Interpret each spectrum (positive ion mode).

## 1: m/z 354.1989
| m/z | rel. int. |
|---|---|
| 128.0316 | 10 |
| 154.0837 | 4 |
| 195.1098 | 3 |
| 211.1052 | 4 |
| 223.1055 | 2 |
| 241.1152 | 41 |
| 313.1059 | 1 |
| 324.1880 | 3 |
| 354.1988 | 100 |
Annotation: Likely formula C15H29N3O5 ([M+Na]+, ion C15H29N3NaO5+). tR 1.5 min.
Peak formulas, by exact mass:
- 128.0316 C3H7NNaO3+
- 154.0837 C6H13NNaO2+
- 195.1098 C8H16N2NaO2+
- 211.1052 C8H16N2NaO3+
- 223.1055 C9H16N2NaO3+
- 241.1152 C9H18N2NaO4+
- 354.1988 C15H29N3NaO5+ precursor
Possible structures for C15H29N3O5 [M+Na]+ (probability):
- Ile-Ser-Ile, CCC(C)C(N)C(=O)NC(CO)C(=O)NC(C(=O)O)C(C)CC (12%)
- something else (88%)

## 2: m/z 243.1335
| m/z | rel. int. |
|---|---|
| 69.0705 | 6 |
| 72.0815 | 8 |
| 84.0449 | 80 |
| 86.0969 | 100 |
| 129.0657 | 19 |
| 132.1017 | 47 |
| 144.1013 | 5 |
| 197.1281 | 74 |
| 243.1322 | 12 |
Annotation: Ion formula C11H19N2O4+; adduct and structure open. Class: Carboxylic acids and derivatives. May be an in-source fragment. tR 1.5 min.
Peak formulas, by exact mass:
- 69.0705 C5H9+
- 72.0815 C4H10N+
- 84.0449 C4H6NO+
- 86.0969 C5H12N+
- 129.0657 C5H9N2O2+
- 132.1017 C6H14NO2+
- 144.1013 C7H14NO2+ (loss of C4H5NO2)
- 197.1281 C10H17N2O2+ (loss of CH2O2)
- 243.1322 C11H19N2O4+ precursor

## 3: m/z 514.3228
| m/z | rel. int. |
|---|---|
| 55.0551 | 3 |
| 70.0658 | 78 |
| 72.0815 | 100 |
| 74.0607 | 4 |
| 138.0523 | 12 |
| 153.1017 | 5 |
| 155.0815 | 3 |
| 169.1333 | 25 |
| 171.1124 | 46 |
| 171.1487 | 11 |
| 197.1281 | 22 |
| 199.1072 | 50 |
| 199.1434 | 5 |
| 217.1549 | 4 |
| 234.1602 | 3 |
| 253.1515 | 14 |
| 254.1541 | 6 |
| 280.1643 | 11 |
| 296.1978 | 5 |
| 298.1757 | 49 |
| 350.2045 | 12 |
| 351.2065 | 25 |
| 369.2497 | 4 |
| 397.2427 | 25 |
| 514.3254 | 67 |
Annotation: Likely formula C24H43N5O7 ([M+H]+, ion C24H44N5O7+). Class: Polypeptides. tR 1.5 min.
Peak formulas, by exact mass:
- 70.0658 C4H8N+
- 72.0815 C4H10N+
- 153.1017 C8H13N2O+
- 169.1333 C9H17N2O+
- 171.1124 C8H15N2O2+
- 171.1487 C9H19N2O+
- 197.1281 C10H17N2O2+
- 199.1072 C9H15N2O3+
- 199.1434 C10H19N2O2+
- 253.1515 C8H21N4O5+
- 296.1978 C15H26N3O3+
- 298.1757 C14H24N3O4+
- 351.2065 C22H27N2O2+
- 369.2497 C18H33N4O4+
- 514.3254 C24H44N5O7+ precursor
Possible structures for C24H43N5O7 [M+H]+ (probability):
- CC(C)C(NC(=O)C(NC(=O)C(NC(=O)C1CCCN1C(=O)C(N)C(C)O)C(C)C)C(C)C)C(=O)O (in silico) (22%)
- something else (78%)

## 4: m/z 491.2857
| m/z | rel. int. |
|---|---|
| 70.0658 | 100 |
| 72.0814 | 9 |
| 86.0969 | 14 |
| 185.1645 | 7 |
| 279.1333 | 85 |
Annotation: Likely formula C25H38N4O6 ([M+H]+, ion C25H39N4O6+). tR 1.5 min.
Peak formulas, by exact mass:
- 70.0658 C4H8N+
- 72.0814 C4H10N+
- 86.0969 C5H12N+
- 185.1645 C10H21N2O+
- 279.1333 C14H19N2O4+
Possible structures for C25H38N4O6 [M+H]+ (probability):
- CCC(C)C(N)C(=O)NC(C(=O)N1CCCC1C(=O)NC(Cc1ccc(O)cc1)C(=O)O)C(C)C (in silico) (8%)
- CCC(C)C(NC(=O)C(N)C(C)C)C(=O)N1CCCC1C(=O)NC(Cc1ccc(O)cc1)C(=O)O (in silico) (3%)
- something else (89%)

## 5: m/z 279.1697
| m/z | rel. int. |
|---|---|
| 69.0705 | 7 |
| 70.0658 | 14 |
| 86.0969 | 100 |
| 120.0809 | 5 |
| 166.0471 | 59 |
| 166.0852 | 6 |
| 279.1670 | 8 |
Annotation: Likely formula C15H22N2O3 ([M+H]+, ion C15H23N2O3+). Class: Carboxylic acids and derivatives. tR 1.5 min.
Peak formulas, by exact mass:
- 69.0705 C5H9+
- 70.0658 C4H8N+
- 86.0969 C5H12N+
- 120.0809 C8H10N+
- 279.1670 C15H23N2O3+ precursor
Possible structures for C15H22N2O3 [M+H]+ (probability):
- H-Leu-Phe-OH, CC(C)CC(N)C(=O)NC(Cc1ccccc1)C(=O)O (6%)
- H-Ile-Phe, CCC(C)C(N)C(=O)NC(Cc1ccccc1)C(=O)O (4%)
- something else (90%)

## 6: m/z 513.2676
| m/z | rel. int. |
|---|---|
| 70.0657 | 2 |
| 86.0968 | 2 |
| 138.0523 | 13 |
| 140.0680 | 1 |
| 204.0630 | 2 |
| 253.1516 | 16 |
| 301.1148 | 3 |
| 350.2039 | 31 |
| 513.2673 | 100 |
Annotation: Likely formula C25H38N4O6 ([M+Na]+, ion C25H38N4NaO6+). tR 1.5 min.
Peak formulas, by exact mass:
- 70.0657 C4H8N+
- 86.0968 C5H12N+
- 138.0523 C5H9NNaO2+
- 204.0630 C9H11NNaO3+
- 350.2039 C16H29N3NaO4+
- 513.2673 C25H38N4NaO6+ precursor
Possible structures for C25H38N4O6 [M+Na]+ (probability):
- CCC(C)C(NC(=O)C(N)C(C)C)C(=O)N1CCCC1C(=O)NC(Cc1ccc(O)cc1)C(=O)O (in silico) (13%)
- CC(C)CC(NC(=O)C(N)C(C)C)C(=O)N1CCCC1C(=O)NC(Cc1ccc(O)cc1)C(=O)O (in silico) (8%)
- something else (79%)

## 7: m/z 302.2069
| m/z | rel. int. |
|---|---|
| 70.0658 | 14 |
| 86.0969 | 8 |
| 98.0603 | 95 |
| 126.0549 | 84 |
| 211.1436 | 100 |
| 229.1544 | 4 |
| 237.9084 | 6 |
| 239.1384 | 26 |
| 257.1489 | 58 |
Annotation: Ion formula C14H28N3O4+; adduct and structure open. Class: Carboxylic acids and derivatives. tR 1.5 min.
Peak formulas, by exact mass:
- 70.0658 C4H8N+
- 86.0969 C5H12N+
- 98.0603 C5H8NO+
- 126.0549 C6H8NO2+
- 211.1436 C11H19N2O2+ (loss of C3H9NO2)
- 239.1384 C12H19N2O3+ (loss of C2H9NO)
- 257.1489 C12H21N2O4+ (loss of C2H7N)

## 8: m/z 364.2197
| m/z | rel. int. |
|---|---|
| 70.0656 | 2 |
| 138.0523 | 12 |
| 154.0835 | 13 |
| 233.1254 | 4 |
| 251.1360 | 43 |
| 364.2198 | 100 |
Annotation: Likely formula C17H31N3O4 ([M+Na]+, ion C17H31N3NaO4+). Class: Carboxylic acids and derivatives. tR 1.5 min.
Peak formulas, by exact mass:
- 70.0656 C4H8N+
- 138.0523 C5H9NNaO2+
- 154.0835 C6H13NNaO2+
- 233.1254 C11H18N2NaO2+
- 251.1360 C11H20N2NaO3+
- 364.2198 C17H31N3NaO4+ precursor
Possible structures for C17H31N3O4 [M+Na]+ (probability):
- diprotin A, CCC(C)C(N)C(=O)N1CCCC1C(=O)NC(C(=O)O)C(C)CC (13%)
- something else (87%)

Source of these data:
Mass spectrometer: Q Exactive Focus
Preparation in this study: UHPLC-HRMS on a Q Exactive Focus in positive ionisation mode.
Run type: pooled QC
Method: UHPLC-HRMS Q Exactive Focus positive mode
Dataset: PA M1 PA14 dataset workshop material
